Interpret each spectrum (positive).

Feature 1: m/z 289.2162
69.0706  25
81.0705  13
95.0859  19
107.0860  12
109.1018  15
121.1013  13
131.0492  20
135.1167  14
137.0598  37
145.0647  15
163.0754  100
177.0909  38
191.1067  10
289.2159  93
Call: Composition C19H29O2+; not identified further. Confidence 0.99. Observed at 5.9 min.
Peaks: 69.0706 = C5H9+; 81.0705 = C6H9+; 95.0859 = C7H11+; 107.0860 = C8H11+; 109.1018 = C8H13+; 121.1013 = C9H13+; 131.0492 = C9H7O+; 135.1167 = C10H15+; 145.0647 = C10H9O+; 163.0754 = C10H11O2+; 177.0909 = C11H13O2+; 191.1067 = C12H15O2+; 289.2159 = precursor

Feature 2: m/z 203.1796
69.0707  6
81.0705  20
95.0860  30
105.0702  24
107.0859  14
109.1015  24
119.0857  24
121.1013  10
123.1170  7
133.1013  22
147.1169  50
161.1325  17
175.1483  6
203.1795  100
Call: Composition C15H23+; not identified further. Confidence 1.00. Observed at 5.9 min.
Peaks: 69.0707 = C5H9+; 81.0705 = C6H9+; 95.0860 = C7H11+; 105.0702 = C8H9+; 107.0859 = C8H11+; 109.1015 = C8H13+; 119.0857 = C9H11+; 121.1013 = C9H13+; 123.1170 = C9H15+; 133.1013 = C10H13+; 147.1169 = C11H15+; 161.1325 = C12H17+; 175.1483 = C13H19+; 203.1795 = precursor

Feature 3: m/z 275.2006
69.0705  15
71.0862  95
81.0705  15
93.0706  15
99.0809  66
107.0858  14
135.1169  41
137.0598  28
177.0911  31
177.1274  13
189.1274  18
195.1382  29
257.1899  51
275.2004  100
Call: Composition C18H27O2+; not identified further. Confidence 0.99. Observed at 5.9 min.
Peaks: 69.0705 = C5H9+; 71.0862 = C5H11+; 81.0705 = C6H9+; 93.0706 = C7H9+; 99.0809 = C6H11O+; 107.0858 = C8H11+; 135.1169 = C10H15+; 177.0911 = C11H13O2+; 177.1274 = C12H17O+; 189.1274 = C13H17O+; 195.1382 = C12H19O2+; 257.1899 = C18H25O+; 275.2004 = precursor

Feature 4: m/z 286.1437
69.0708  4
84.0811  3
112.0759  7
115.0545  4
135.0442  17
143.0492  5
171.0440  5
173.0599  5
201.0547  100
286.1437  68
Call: C17H19NO3, seen as [M+H]+. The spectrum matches Piperine, O=C(C=CC=Cc1ccc2c(c1)OCO2)N1CCCCC1 (MSI level 2). Observed at 6.0 min.
Peaks: 69.0708 = C5H9+; 84.0811 = C5H10N+ tetrahydropyridinium (piperidine type); 112.0759 = C6H10NO+ from *C(=O)N1CCCCC1; 115.0545 = C9H7+; 135.0442 = C8H7O2+; 143.0492 = C10H7O+; 171.0440 = C11H7O2+; 173.0599 = C11H9O2+ from *C=CC=Cc1ccc2c(c1)OCO2; 201.0547 = C12H9O3+ from *C(=O)C=CC=Cc1ccc2c(c1)OCO2; 286.1437 = precursor

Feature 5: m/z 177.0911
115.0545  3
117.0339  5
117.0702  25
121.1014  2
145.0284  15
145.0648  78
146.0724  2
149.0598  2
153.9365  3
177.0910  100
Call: Composition C11H13O2+; not identified further. Confidence 1.00. Observed at 6.0 min.
Peaks: 117.0339 = C8H5O+; 117.0702 = C9H9+; 145.0648 = C10H9O+; 177.0910 = precursor

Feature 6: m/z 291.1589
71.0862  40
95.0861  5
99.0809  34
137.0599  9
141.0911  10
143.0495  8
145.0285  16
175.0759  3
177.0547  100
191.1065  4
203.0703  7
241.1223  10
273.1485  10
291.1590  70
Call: Composition C17H23O4+; not identified further. Confidence 1.00. Observed at 6.0 min.
Peaks: 71.0862 = C5H11+; 95.0861 = C7H11+; 99.0809 = C6H11O+; 141.0911 = C8H13O2+; 143.0495 = C10H7O+; 145.0285 = C9H5O2+; 177.0547 = C10H9O3+; 191.1065 = C12H15O2+; 203.0703 = C12H11O3+; 241.1223 = C16H17O2+; 273.1485 = C17H21O3+; 291.1590 = precursor

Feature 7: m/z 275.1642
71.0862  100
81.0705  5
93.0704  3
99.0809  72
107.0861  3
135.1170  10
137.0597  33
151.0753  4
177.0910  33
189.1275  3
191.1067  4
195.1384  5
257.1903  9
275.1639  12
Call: Composition C17H23O3+; not identified further. Confidence 0.98. Observed at 6.0 min.
Peaks: 71.0862 = C5H11+; 81.0705 = C6H9+; 99.0809 = C6H11O+; 135.1170 = C10H15+; 177.0910 = C11H13O2+; 191.1067 = C12H15O2+; 195.1384 = C12H19O2+; 275.1639 = precursor

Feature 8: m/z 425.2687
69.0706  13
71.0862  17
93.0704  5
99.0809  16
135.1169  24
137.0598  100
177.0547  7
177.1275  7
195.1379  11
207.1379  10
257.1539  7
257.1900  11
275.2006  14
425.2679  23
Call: Ion C27H37O4+, likely [M+H]+ of C27H36O4; structure open. Confidence 0.79. Observed at 6.0 min.
Peaks: 69.0706 = C5H9+; 71.0862 = C5H11+; 93.0704 = C7H9+; 99.0809 = C6H11O+; 135.1169 = C10H15+; 177.0547 = C10H9O3+; 177.1275 = C12H17O+; 195.1379 = C12H19O2+; 207.1379 = C13H19O2+; 257.1539 = C17H21O2+; 257.1900 = C18H25O+; 275.2006 = C18H27O2+; 425.2679 = precursor

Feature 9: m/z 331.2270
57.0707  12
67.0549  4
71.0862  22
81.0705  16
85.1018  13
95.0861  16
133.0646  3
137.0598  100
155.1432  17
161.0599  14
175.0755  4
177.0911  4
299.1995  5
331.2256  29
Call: Composition C21H31O3+; not identified further. Confidence 1.00. Observed at 6.1 min.
Peaks: 57.0707 = C4H9+; 71.0862 = C5H11+; 81.0705 = C6H9+; 85.1018 = C6H13+; 95.0861 = C7H11+; 155.1432 = C10H19O+; 161.0599 = C10H9O2+; 175.0755 = C11H11O2+; 331.2256 = precursor
Chance of each structure: 1-(3-hydroxy-4-methoxyphenyl)tetradeca-1,3-dien-5-one, CCCCCCCCCC(=O)C=CC=Cc1ccc(OC)c(O)c1 as [M+H]+ (0.13); 3-hydroxy-1-(4-hydroxy-3-methoxyphenyl)tetradec-3-en-5-one, CCCCCCCCCC(=O)C=C(O)CCc1ccc(O)c(OC)c1 as [M+H-H2O]+ (0.10); 1-(4-hydroxy-3-methoxyphenyl)tetradeca-1,3-dien-5-one, CCCCCCCCCC(=O)C=CC=Cc1ccc(O)c(OC)c1 as [M+H]+ (in silico) (0.05); none of these (0.72)

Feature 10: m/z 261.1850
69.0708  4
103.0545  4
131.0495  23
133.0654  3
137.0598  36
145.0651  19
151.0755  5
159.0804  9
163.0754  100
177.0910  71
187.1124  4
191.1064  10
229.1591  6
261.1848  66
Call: Composition C17H25O2+; not identified further. Confidence 1.00. Observed at 6.1 min.
Peaks: 131.0495 = C9H7O+; 145.0651 = C10H9O+; 151.0755 = C9H11O2+; 159.0804 = C11H11O+; 163.0754 = C10H11O2+; 177.0910 = C11H13O2+; 191.1064 = C12H15O2+; 229.1591 = C16H21O+; 261.1848 = precursor

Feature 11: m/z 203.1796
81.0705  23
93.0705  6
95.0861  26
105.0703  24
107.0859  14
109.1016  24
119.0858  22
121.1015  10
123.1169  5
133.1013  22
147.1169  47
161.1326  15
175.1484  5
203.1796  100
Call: Composition C15H23+; not identified further. Possibly formed in the source. Confidence 1.00. Observed at 6.1 min.
Peaks: 81.0705 = C6H9+; 93.0705 = C7H9+; 95.0861 = C7H11+; 105.0703 = C8H9+; 107.0859 = C8H11+; 109.1016 = C8H13+; 119.0858 = C9H11+; 121.1015 = C9H13+; 123.1169 = C9H15+; 133.1013 = C10H13+; 147.1169 = C11H15+; 161.1326 = C12H17+; 175.1484 = C13H19+; 203.1796 = precursor

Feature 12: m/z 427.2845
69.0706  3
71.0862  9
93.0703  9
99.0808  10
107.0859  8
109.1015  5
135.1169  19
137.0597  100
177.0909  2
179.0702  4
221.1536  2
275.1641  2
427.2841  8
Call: Composition C27H39O4+; not identified further. Confidence 0.99. Observed at 6.1 min.
Peaks: 71.0862 = C5H11+; 93.0703 = C7H9+; 99.0808 = C6H11O+; 107.0859 = C8H11+; 109.1015 = C8H13+; 135.1169 = C10H15+; 179.0702 = C10H11O3+; 427.2841 = precursor

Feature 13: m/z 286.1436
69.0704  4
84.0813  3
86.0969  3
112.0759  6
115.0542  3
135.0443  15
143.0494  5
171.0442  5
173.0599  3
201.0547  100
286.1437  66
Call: Neutral formula C17H19NO3 ([M+H]+); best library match Piperine, SMILES C(=CC=Cc1ccc2c(c1)OCO2)C(=O)N1CCCCC1. Observed at 6.2 min.
Peaks: 69.0704 = C5H9+; 84.0813 = C5H10N+ tetrahydropyridinium (piperidine type); 86.0969 = C5H12N+ from *N1CCCCC1; 112.0759 = C6H10NO+ from *C(=O)N1CCCCC1; 115.0542 = C9H7+; 135.0443 = C8H7O2+; 143.0494 = C10H7O+; 171.0442 = C11H7O2+; 173.0599 = C11H9O2+ from *C=CC=Cc1ccc2c(c1)OCO2; 201.0547 = C12H9O3+ from *C(=O)C=CC=Cc1ccc2c(c1)OCO2; 286.1437 = precursor

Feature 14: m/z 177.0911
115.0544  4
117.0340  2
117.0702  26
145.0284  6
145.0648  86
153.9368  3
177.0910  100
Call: Composition C11H13O2+; not identified further. Possibly formed in the source. Confidence 1.00. Observed at 6.2 min.
Peaks: 115.0544 = C9H7+; 117.0702 = C9H9+; 145.0648 = C10H9O+; 177.0910 = precursor

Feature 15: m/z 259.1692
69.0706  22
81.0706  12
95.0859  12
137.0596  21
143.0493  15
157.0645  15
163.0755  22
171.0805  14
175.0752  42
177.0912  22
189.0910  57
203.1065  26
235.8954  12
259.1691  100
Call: Composition C17H23O2+; not identified further. Confidence 1.00. Observed at 6.2 min.
Peaks: 69.0706 = C5H9+; 81.0706 = C6H9+; 95.0859 = C7H11+; 143.0493 = C10H7O+; 157.0645 = C11H9O+; 163.0755 = C10H11O2+; 171.0805 = C12H11O+; 175.0752 = C11H11O2+; 177.0912 = C11H13O2+; 189.0910 = C12H13O2+; 203.1065 = C13H15O2+; 259.1691 = precursor

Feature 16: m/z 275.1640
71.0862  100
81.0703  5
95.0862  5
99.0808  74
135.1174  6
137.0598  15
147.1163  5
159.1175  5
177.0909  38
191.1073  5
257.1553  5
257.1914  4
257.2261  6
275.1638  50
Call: Composition C17H23O3+; not identified further. Confidence 0.98. Observed at 6.3 min.
Peaks: 71.0862 = C5H11+; 81.0703 = C6H9+; 95.0862 = C7H11+; 99.0808 = C6H11O+; 135.1174 = C10H15+; 147.1163 = C11H15+; 159.1175 = C12H15+; 177.0909 = C11H13O2+; 191.1073 = C12H15O2+; 275.1638 = precursor

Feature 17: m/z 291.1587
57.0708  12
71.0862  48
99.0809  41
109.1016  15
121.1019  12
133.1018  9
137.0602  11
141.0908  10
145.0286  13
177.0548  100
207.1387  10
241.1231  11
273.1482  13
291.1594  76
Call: Composition C17H23O4+; not identified further. Confidence 1.00. Observed at 6.3 min.
Peaks: 57.0708 = C4H9+; 71.0862 = C5H11+; 99.0809 = C6H11O+; 109.1016 = C8H13+; 121.1019 = C9H13+; 133.1018 = C10H13+; 141.0908 = C8H13O2+; 145.0286 = C9H5O2+; 177.0548 = C10H9O3+; 207.1387 = C13H19O2+; 241.1231 = C16H17O2+; 273.1482 = C17H21O3+; 291.1594 = precursor

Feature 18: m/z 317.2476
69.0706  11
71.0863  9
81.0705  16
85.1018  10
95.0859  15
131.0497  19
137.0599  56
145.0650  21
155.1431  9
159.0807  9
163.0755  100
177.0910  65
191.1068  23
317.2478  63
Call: Composition C21H33O2+; not identified further. Confidence 1.00. Observed at 6.3 min.
Peaks: 69.0706 = C5H9+; 71.0863 = C5H11+; 81.0705 = C6H9+; 85.1018 = C6H13+; 95.0859 = C7H11+; 131.0497 = C9H7O+; 145.0650 = C10H9O+; 155.1431 = C10H19O+; 159.0807 = C11H11O+; 163.0755 = C10H11O2+; 177.0910 = C11H13O2+; 191.1068 = C12H15O2+; 317.2478 = precursor

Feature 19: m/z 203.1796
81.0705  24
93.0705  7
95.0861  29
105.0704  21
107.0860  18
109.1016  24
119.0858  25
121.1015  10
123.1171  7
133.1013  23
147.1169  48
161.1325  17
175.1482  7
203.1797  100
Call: Composition C15H23+; not identified further. Confidence 1.00. Observed at 6.4 min.
Peaks: 81.0705 = C6H9+; 93.0705 = C7H9+; 95.0861 = C7H11+; 105.0704 = C8H9+; 107.0860 = C8H11+; 109.1016 = C8H13+; 119.0858 = C9H11+; 121.1015 = C9H13+; 123.1171 = C9H15+; 133.1013 = C10H13+; 147.1169 = C11H15+; 161.1325 = C12H17+; 175.1482 = C13H19+; 203.1797 = precursor

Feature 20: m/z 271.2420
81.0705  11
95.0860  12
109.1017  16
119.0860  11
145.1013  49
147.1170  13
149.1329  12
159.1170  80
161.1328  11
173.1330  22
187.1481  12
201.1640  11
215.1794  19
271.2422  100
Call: Composition C20H31+; not identified further. Confidence 1.00. Observed at 6.4 min.
Peaks: 81.0705 = C6H9+; 95.0860 = C7H11+; 109.1017 = C8H13+; 119.0860 = C9H11+; 145.1013 = C11H13+; 147.1170 = C11H15+; 149.1329 = C11H17+; 159.1170 = C12H15+; 161.1328 = C12H17+; 173.1330 = C13H17+; 187.1481 = C14H19+; 201.1640 = C15H21+; 215.1794 = C16H23+; 271.2422 = precursor

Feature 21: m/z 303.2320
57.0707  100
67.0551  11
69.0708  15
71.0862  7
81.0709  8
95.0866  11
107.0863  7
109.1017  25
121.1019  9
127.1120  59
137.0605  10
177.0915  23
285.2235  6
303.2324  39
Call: Composition C20H31O2+; not identified further. Confidence 0.99. Observed at 6.4 min.
Peaks: 57.0707 = C4H9+; 67.0551 = C5H7+; 69.0708 = C5H9+; 71.0862 = C5H11+; 81.0709 = C6H9+; 95.0866 = C7H11+; 107.0863 = C8H11+; 109.1017 = C8H13+; 121.1019 = C9H13+; 127.1120 = C8H15O+; 177.0915 = C11H13O2+; 303.2324 = precursor

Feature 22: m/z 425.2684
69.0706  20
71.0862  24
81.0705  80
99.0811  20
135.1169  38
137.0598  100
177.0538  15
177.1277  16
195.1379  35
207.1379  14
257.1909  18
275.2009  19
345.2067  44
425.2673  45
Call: Ion C27H37O4+, likely [M+H]+ of C27H36O4; structure open. Confidence 0.77. Observed at 6.4 min.
Peaks: 69.0706 = C5H9+; 71.0862 = C5H11+; 81.0705 = C6H9+; 99.0811 = C6H11O+; 135.1169 = C10H15+; 177.1277 = C12H17O+; 195.1379 = C12H19O2+; 207.1379 = C13H19O2+; 257.1909 = C18H25O+; 275.2009 = C18H27O2+; 345.2067 = C21H29O4+; 425.2673 = precursor

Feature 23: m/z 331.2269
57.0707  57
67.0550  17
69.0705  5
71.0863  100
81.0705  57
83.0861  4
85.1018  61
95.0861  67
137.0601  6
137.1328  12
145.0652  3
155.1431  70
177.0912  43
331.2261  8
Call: Composition C21H31O3+; not identified further. Confidence 0.99. Observed at 6.4 min.
Peaks: 57.0707 = C4H9+; 67.0550 = C5H7+; 69.0705 = C5H9+; 71.0863 = C5H11+; 81.0705 = C6H9+; 83.0861 = C6H11+; 85.1018 = C6H13+; 95.0861 = C7H11+; 137.1328 = C10H17+; 155.1431 = C10H19O+; 177.0912 = C11H13O2+; 331.2261 = precursor

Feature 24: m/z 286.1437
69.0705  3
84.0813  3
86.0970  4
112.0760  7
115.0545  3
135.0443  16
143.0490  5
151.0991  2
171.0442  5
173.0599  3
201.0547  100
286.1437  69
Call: Piperine, C17H19NO3, [M+H]+, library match (level 2). SMILES O=C(C=CC=Cc1ccc2c(c1)OCO2)N1CCCCC1. Observed at 6.5 min.
Peaks: 84.0813 = C5H10N+ tetrahydropyridinium (piperidine type); 86.0970 = C5H12N+ from *N1CCCCC1; 112.0760 = C6H10NO+ from *C(=O)N1CCCCC1; 115.0545 = C9H7+; 135.0443 = C8H7O2+; 143.0490 = C10H7O+; 171.0442 = C11H7O2+; 173.0599 = C11H9O2+ from *C=CC=Cc1ccc2c(c1)OCO2; 201.0547 = C12H9O3+ from *C(=O)C=CC=Cc1ccc2c(c1)OCO2; 286.1437 = precursor

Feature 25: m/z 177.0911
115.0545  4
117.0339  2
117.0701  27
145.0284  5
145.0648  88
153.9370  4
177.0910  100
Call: Composition C11H13O2+; not identified further. Confidence 1.00. Observed at 6.5 min.
Peaks: 115.0545 = C9H7+; 117.0701 = C9H9+; 145.0648 = C10H9O+; 177.0910 = precursor

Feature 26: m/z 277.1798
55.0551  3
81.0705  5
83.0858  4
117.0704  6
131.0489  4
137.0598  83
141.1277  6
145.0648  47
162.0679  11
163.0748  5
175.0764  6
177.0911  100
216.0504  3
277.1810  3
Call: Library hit: 6-Gingerol; C17H26O4; [M+H-H2O]+; CCCCCC(O)CC(=O)CCc1ccc(O)c(OC)c1. Observed at 6.5 min.
Peaks: 55.0551 = C4H7+; 83.0858 = C6H11+; 117.0704 = C9H9+; 141.1277 = C9H17O+; 145.0648 = C10H9O+; 162.0679 = C10H10O2+•; 163.0748 = C10H11O2+; 175.0764 = C11H11O2+; 177.0911 = C11H13O2+; 277.1810 = precursor

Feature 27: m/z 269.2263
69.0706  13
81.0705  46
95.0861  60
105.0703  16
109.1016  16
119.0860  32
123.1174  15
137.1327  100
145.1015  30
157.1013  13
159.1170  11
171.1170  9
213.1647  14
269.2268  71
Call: Composition C20H29+; not identified further. Confidence 0.98. Observed at 6.6 min.
Peaks: 69.0706 = C5H9+; 81.0705 = C6H9+; 95.0861 = C7H11+; 105.0703 = C8H9+; 109.1016 = C8H13+; 119.0860 = C9H11+; 123.1174 = C9H15+; 137.1327 = C10H17+; 145.1015 = C11H13+; 157.1013 = C12H13+; 159.1170 = C12H15+; 171.1170 = C13H15+; 213.1647 = C16H21+; 269.2268 = precursor

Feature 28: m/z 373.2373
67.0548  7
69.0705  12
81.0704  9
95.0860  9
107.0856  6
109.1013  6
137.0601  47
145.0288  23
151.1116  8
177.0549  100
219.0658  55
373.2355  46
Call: Best ion formula, uncertain: C23H33O4+. Confidence 0.78. Observed at 6.6 min.
Peaks: 67.0548 = C5H7+; 69.0705 = C5H9+; 81.0704 = C6H9+; 95.0860 = C7H11+; 107.0856 = C8H11+; 109.1013 = C8H13+; 145.0288 = C9H5O2+; 151.1116 = C10H15O+; 177.0549 = C10H9O3+; 219.0658 = C12H11O4+; 373.2355 = precursor

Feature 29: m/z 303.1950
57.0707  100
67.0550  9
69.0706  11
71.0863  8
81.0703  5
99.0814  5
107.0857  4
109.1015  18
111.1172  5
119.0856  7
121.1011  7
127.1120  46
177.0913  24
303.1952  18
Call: Composition C19H27O3+; not identified further. Confidence 0.99. Observed at 6.6 min.
Peaks: 57.0707 = C4H9+; 67.0550 = C5H7+; 69.0706 = C5H9+; 71.0863 = C5H11+; 81.0703 = C6H9+; 99.0814 = C6H11O+; 107.0857 = C8H11+; 109.1015 = C8H13+; 111.1172 = C8H15+; 119.0856 = C9H11+; 121.1011 = C9H13+; 127.1120 = C8H15O+; 177.0913 = C11H13O2+; 303.1952 = precursor

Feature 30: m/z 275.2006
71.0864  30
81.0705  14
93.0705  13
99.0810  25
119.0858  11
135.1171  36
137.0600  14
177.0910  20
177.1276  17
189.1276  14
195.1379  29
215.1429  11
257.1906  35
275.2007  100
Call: Composition C18H27O2+; not identified further. Confidence 0.99. Observed at 6.6 min.
Peaks: 71.0864 = C5H11+; 81.0705 = C6H9+; 93.0705 = C7H9+; 99.0810 = C6H11O+; 119.0858 = C9H11+; 135.1171 = C10H15+; 177.0910 = C11H13O2+; 177.1276 = C12H17O+; 189.1276 = C13H17O+; 195.1379 = C12H19O2+; 215.1429 = C15H19O+; 257.1906 = C18H25O+; 275.2007 = precursor

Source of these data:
Organism listed for the study: Homo sapiens
Acquired on: Q Exactive
Study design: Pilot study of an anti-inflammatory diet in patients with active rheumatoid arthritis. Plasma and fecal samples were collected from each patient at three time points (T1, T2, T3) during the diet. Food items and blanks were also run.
This injection: method: C18 reverse phase, ESI positive, Q Exactive; material: food: ginger; extract: methanol-water (1:1)
Project: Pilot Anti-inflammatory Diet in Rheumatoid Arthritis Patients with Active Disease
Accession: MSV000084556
